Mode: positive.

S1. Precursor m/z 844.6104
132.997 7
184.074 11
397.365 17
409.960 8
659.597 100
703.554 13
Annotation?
[M+H]+ of PS 40:2, C46H86NO10P (rule-based lipid annotation). Sum composition; the individual chains are not resolved.
Annotated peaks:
703.554: C43H75O7+
659.597: C43H79O4+

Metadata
Sample origin: Homo sapiens
Acquired on: Thermo Q Exactive Orbitrap
Preparation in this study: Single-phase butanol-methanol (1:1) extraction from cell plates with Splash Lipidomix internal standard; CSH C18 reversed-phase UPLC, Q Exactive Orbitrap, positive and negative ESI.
Extract: butanol-methanol (1:1)
Method: positive polarity, reversed-phase C18
Material: LNCaP AI cells
Strain: LNCaP AI
This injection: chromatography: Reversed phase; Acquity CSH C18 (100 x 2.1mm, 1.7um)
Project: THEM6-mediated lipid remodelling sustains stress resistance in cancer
